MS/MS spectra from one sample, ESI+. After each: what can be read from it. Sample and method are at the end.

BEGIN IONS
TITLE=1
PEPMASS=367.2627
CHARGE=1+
107.086 444 C8H11+
119.085 844 C9H11+
121.101 750
131.084 652
133.100 857
145.101 999 C11H13+
157.100 699 C12H13+
159.116 748 C12H15+
161.096 961 C11H13O+
171.116 513 C13H15+
173.132 633 C13H17+
175.148 612 C13H19+
187.148 607 C14H19+
197.131 445 C15H17+
209.132 616 C16H17+
227.141 515
349.253 779 C25H33O+ (H2O lost)
367.264 866 C25H35O2+ (precursor)
END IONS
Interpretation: Ion formula C25H35O2+; adduct and structure open. Elutes at 8.7 min.
Candidates, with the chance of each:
CC(C=O)=CC=CC=C(C)C=CC=C(C)C=CC1C(C)=CC(O)CC1(C)C as [M+H]+ 19%
CC(C=O)=CC=CC=C(C)C=CC=C(C)C=CC1(O)C(C)(C)CCCC1(C)O as [M+H-H2O]+ 8%
other 73%

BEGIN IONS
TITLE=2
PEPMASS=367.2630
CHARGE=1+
107.085 371 C8H11+
109.101 439 C8H13+
119.085 704 C9H11+
121.101 541
131.085 407 C10H11+
133.101 702
135.080 367 C9H11O+
145.101 663 C11H13+
157.101 589 C12H13+
159.117 429 C12H15+
161.096 999 C11H13O+
173.132 451 C13H17+
175.148 525 C13H19+
183.116 392 C14H15+
187.147 417
209.131 430 C16H17+
349.254 416
367.264 482 C25H35O2+ (precursor)
END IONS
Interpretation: Ion formula C25H35O2+; adduct and structure open. Elutes at 8.8 min.
Candidates, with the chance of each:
CC(C=O)=CC=CC=C(C)C=CC=C(C)C=CC1C(C)=CC(O)CC1(C)C as [M+H]+ 19%
CC(C=O)=CC=CC=C(C)C=CC=C(C)C=CC1(O)C(C)(C)CCCC1(C)O as [M+H-H2O]+ 8%
other 73%

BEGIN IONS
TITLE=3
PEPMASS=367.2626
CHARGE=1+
109.100 519 C8H13+
119.085 678 C9H11+
121.101 549
131.085 441 C10H11+
133.101 665
145.101 792 C11H13+
157.101 686 C12H13+
159.117 507 C12H15+
161.096 999 C11H13O+
171.117 424 C13H15+
173.132 492 C13H17+
175.148 555 C13H19+
187.148 408 C14H19+
199.148 414 C15H19+
209.132 409 C16H17+
227.143 399 C16H19O+
349.252 629 C25H33O+ (H2O lost)
367.262 838 C25H35O2+ (precursor)
END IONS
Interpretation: Ion formula C25H35O2+; adduct and structure open. Elutes at 8.8 min.
Candidates, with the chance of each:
CC(C=O)=CC=CC=C(C)C=CC=C(C)C=CC1C(C)=CC(O)CC1(C)C as [M+H]+ 19%
CC(C=O)=CC=CC=C(C)C=CC=C(C)C=CC1(O)C(C)(C)CCCC1(C)O as [M+H-H2O]+ 8%
other 73%

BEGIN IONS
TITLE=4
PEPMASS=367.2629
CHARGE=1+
107.085 345 C8H11+
109.100 396 C8H13+
119.085 641 C9H11+
121.101 420
131.085 503 C10H11+
133.100 552
135.117 342
145.100 504
149.095 381 C10H13O+
157.101 592 C12H13+
159.116 421 C12H15+
161.096 999 C11H13O+
173.132 464 C13H17+
175.147 587 C13H19+
187.148 370 C14H19+
209.132 553 C16H17+
349.251 482 C25H33O+ (H2O lost)
367.262 719 C25H35O2+ (precursor)
END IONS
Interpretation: Ion formula C25H35O2+; adduct and structure open. Elutes at 8.8 min.
Candidates, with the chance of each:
CC(C=O)=CC=CC=C(C)C=CC=C(C)C=CC1C(C)=CC(O)CC1(C)C as [M+H]+ 19%
CC(C=O)=CC=CC=C(C)C=CC=C(C)C=CC1(O)C(C)(C)CCCC1(C)O as [M+H-H2O]+ 8%
other 73%

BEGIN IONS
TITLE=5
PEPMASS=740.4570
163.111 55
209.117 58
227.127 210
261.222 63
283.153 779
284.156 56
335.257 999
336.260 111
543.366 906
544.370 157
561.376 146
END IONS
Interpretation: No confident match or formula. Elutes at 8.8 min.

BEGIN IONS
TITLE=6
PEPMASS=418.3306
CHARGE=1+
135.116 103
147.117 98 C11H15+
173.131 112 C13H17+
177.125 111
181.120 76
187.146 256
189.163 97 C14H21+
193.157 96
195.138 729 C12H19O2+
196.144 71
205.159 153 C14H21O+
209.154 182 C13H21O2+
219.170 72
365.283 97 C26H37O+ (2 H2O + NH3 lost)
383.293 560 C26H39O2+ (H2O + NH3 lost)
384.294 101
401.303 999 C26H41O3+ (NH3 lost)
402.309 217
END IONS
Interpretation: Likely formula C26H40O3 ([M+NH4]+, ion C26H44NO3+). Elutes at 8.8 min.

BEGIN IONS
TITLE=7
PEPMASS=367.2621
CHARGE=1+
107.085 344 C8H11+
119.084 590 C9H11+
121.100 356
131.085 428 C10H11+
133.100 483
135.079 307
145.101 568 C11H13+
149.096 356 C10H13O+
157.100 546 C12H13+
159.116 521 C12H15+
161.096 999 C11H13O+
173.131 555 C13H17+
175.147 491
187.148 306 C14H19+
209.131 331
227.142 287 C16H19O+
349.252 454 C25H33O+ (H2O lost)
367.260 606 C25H35O2+ (precursor)
END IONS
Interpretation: Ion formula C25H35O2+; adduct and structure open. Elutes at 8.8 min.
Candidates, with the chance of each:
CC(C=O)=CC=CC=C(C)C=CC=C(C)C=CC1C(C)=CC(O)CC1(C)C as [M+H]+ 19%
CC(C=O)=CC=CC=C(C)C=CC=C(C)C=CC1(O)C(C)(C)CCCC1(C)O as [M+H-H2O]+ 8%
other 73%

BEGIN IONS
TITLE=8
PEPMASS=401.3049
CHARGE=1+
135.116 127
159.115 73
173.132 80 C13H17+
175.149 105 C13H19+
177.127 136 C12H17O+
181.122 67 C11H17O2+
187.148 193 C14H19+
189.164 102 C14H21+
193.157 62 C13H21O+
195.137 777 C12H19O2+
196.141 53
205.158 106 C14H21O+
207.138 64 C13H19O2+
209.152 123 C13H21O2+
219.174 59 C15H23O+
383.293 471 C26H39O2+ (H2O lost)
384.296 97
401.304 999 C26H41O3+ (precursor)
END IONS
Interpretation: Ion formula C26H41O3+; adduct and structure open. Elutes at 8.8 min.

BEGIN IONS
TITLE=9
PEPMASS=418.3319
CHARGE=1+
135.116 99
159.114 73
173.131 129 C13H17+
177.126 88
181.123 73
187.148 248 C14H19+
189.163 108 C14H21+
193.158 77 C13H21O+
195.138 678 C12H19O2+
196.141 74
205.159 135 C14H21O+
207.138 79 C13H19O2+
209.152 129
365.282 89 C26H37O+ (2 H2O + NH3 lost)
383.293 529 C26H39O2+ (H2O + NH3 lost)
384.297 98
401.304 999 C26H41O3+ (NH3 lost)
402.308 210
END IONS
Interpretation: Likely formula C26H40O3 ([M+NH4]+, ion C26H44NO3+). Elutes at 8.9 min.

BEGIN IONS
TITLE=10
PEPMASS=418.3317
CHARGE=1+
135.116 89
173.131 107 C13H17+
175.147 55 C13H19+
177.127 92 C12H17O+
181.122 57 C11H17O2+
187.148 229 C14H19+
189.164 83 C14H21+
193.158 55 C13H21O+
195.137 642 C12H19O2+
201.163 70 C15H21+
205.158 149 C14H21O+
207.136 72
209.153 136 C13H21O2+
365.282 62 C26H37O+ (2 H2O + NH3 lost)
383.293 613 C26H39O2+ (H2O + NH3 lost)
384.297 109
401.304 999 C26H41O3+ (NH3 lost)
402.307 191
END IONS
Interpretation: Ion formula C26H44NO3+; adduct and structure open. Likely class: Steroids and steroid derivatives. Elutes at 8.9 min.

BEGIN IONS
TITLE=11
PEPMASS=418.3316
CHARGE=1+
95.086 71 C7H11+
135.118 100
159.117 71 C12H15+
173.132 136 C13H17+
175.149 71
177.127 106 C12H17O+
187.147 241 C14H19+
189.162 81
193.158 85 C13H21O+
195.138 761 C12H19O2+
205.158 164 C14H21O+
207.139 89
209.154 145 C13H21O2+
365.281 86
383.292 623 C26H39O2+ (H2O + NH3 lost)
384.296 164
401.304 999 C26H41O3+ (NH3 lost)
402.307 192
END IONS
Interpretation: Ion formula C26H44NO3+; adduct and structure open. Elutes at 8.9 min.

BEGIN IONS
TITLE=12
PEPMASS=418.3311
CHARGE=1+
135.116 106
159.116 83 C12H15+
173.132 142 C13H17+
175.148 85 C13H19+
177.126 120 C12H17O+
181.121 75 C11H17O2+
187.148 274 C14H19+
189.165 79
193.157 100
195.138 728 C12H19O2+
201.164 97
205.159 176 C14H21O+
207.138 86 C13H19O2+
209.153 166 C13H21O2+
383.293 596 C26H39O2+ (H2O + NH3 lost)
384.298 99
401.305 999 C26H41O3+ (NH3 lost)
402.310 194
END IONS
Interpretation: Ion formula C26H44NO3+; adduct and structure open. Elutes at 8.9 min.

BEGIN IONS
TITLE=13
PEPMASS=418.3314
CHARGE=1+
135.116 72
159.117 63 C12H15+
173.132 80 C13H17+
175.148 72 C13H19+
177.127 74 C12H17O+
181.123 72 C11H17O2+
187.148 201 C14H19+
189.163 91 C14H21+
195.138 658 C12H19O2+
196.142 84
201.165 64
205.159 124 C14H21O+
209.154 125 C13H21O2+
365.285 71
383.294 569 C26H39O2+ (H2O + NH3 lost)
384.295 107
401.305 999 C26H41O3+ (NH3 lost)
402.307 193
END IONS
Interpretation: Ion formula C26H44NO3+; adduct and structure open. Elutes at 8.9 min.

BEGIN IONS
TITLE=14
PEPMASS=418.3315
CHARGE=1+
95.085 74 C7H11+
135.117 86
159.117 82 C12H15+
173.131 139 C13H17+
177.129 125
181.121 63 C11H17O2+
187.148 247 C14H19+
189.163 86 C14H21+
191.142 65 C13H19O+
193.159 78
195.137 762 C12H19O2+
201.166 67
205.158 125 C14H21O+
209.152 140 C13H21O2+
383.293 587 C26H39O2+ (H2O + NH3 lost)
384.297 108
401.303 999 C26H41O3+ (NH3 lost)
402.305 224
END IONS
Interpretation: Ion formula C26H44NO3+; adduct and structure open. Elutes at 8.9 min.

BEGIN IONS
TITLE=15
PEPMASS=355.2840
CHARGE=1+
81.071 168 C6H9+
95.087 107
109.100 291 C8H13+
121.101 214
123.117 251
137.132 118 C10H17+
147.116 135 C11H15+
163.146 320
165.165 134
175.145 208
179.177 120
189.162 150
245.226 867 C18H29+
246.232 131
263.236 999 C18H31O+ (C3H8O3 lost)
264.238 232
337.274 671 C21H37O3+ (H2O lost)
338.275 179
END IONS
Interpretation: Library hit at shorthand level: MG 18:2 | C21H38O4 | [M+H]+. Elutes at 9.0 min.

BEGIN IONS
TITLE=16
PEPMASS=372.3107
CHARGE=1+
81.070 65 C6H9+
95.085 150 C7H11+
109.101 94 C8H13+
123.116 106
135.117 69
137.132 66 C10H17+
149.131 96
161.133 87
163.147 82 C12H19+
165.164 81 C12H21+
179.178 66 C13H23+
245.226 527 C18H29+
246.231 67
263.236 999 C18H31O+
264.239 123
337.273 604 C21H37O3+ (H2O + NH3 lost)
338.279 85
355.285 76
END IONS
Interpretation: Lipid MG 18:2 (C21H38O4, [M+NH4]+); chains and positions are not fixed. Elutes at 9.0 min.

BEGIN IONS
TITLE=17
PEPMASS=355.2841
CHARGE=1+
81.070 78 C6H9+
95.084 168 C7H11+
109.101 138 C8H13+
121.101 112
123.117 157
137.131 80 C10H17+
149.130 92
151.148 95 C11H19+
161.134 107
163.148 104 C12H19+
165.163 94 C12H21+
175.146 104
245.226 627 C18H29+
246.228 85
263.236 999 C18H31O+ (C3H8O3 lost)
264.240 155
337.274 552 C21H37O3+ (H2O lost)
338.275 82
END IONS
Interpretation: MG 18:2, C21H38O4, [M+H]+ (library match). Elutes at 9.1 min.

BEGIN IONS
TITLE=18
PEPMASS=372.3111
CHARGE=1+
81.070 83 C6H9+
95.085 129 C7H11+
109.100 132 C8H13+
121.101 67
123.116 122
137.133 78 C10H17+
149.132 80
161.132 91
163.148 86 C12H19+
165.163 101 C12H21+
175.148 74 C13H19+
183.101 172 C10H15O3+
245.226 541 C18H29+
246.230 69
263.236 999 C18H31O+
264.238 120
337.273 610 C21H37O3+ (H2O + NH3 lost)
338.276 88
END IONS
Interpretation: Lipid MG 18:2 (C21H38O4, [M+NH4]+); chains and positions are not fixed. Elutes at 9.1 min.

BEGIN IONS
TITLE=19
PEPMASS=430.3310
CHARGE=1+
109.101 358 C8H13+
135.115 206
137.060 468 C8H9O2+
147.118 91
149.131 72
151.073 73
161.134 92
163.076 71 C10H11O2+
163.148 70 C12H19+
177.091 656 C11H13O2+
191.107 243 C12H15O2+
203.180 383 C15H23+
205.121 92 C13H17O2+
245.227 148 C18H29+
313.215 96 C21H29O2+
314.218 66
395.294 999 C27H39O2+ (H2O + NH3 lost)
396.298 167
END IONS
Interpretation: Likely formula C27H40O3 ([M+NH4]+, ion C27H44NO3+). Elutes at 9.2 min.
Candidates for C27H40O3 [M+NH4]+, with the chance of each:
CC(C)=CC(O)CC(C)=CCCC(C)=CCCC1(C)CCc2cc(O)cc(C)c2O1 10%
CC(=CCCC1(C)CCc2cc(O)cc(C)c2O1)CCC=C(C)CCC1OC1(C)C 4%
other 86%

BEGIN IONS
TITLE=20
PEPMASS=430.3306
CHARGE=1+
109.101 388 C8H13+
135.116 162
137.060 342 C8H9O2+
149.132 78
151.074 61
163.075 66 C10H11O2+
163.148 100 C12H19+
177.091 780 C11H13O2+
189.163 125 C14H21+
191.107 256 C12H15O2+
203.179 361 C15H23+
205.121 71 C13H17O2+
245.226 153 C18H29+
285.182 58
299.201 62 C20H27O2+
313.216 200 C21H29O2+
395.294 999 C27H39O2+ (H2O + NH3 lost)
396.295 202
END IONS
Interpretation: Likely formula C27H40O3 ([M+NH4]+, ion C27H44NO3+). Elutes at 9.3 min.
Candidates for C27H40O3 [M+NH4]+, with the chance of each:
CC(C)=CC(O)CC(C)=CCCC(C)=CCCC1(C)CCc2cc(O)cc(C)c2O1 10%
CC(=CCCC1(C)CCc2cc(O)cc(C)c2O1)CCC=C(C)CCC1OC1(C)C 4%
other 86%

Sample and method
Organism: Euphorbia hirta
Instrument: Maxis II q-TOF
Preparation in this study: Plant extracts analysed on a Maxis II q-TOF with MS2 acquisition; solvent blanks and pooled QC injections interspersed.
Title: Various plant parts
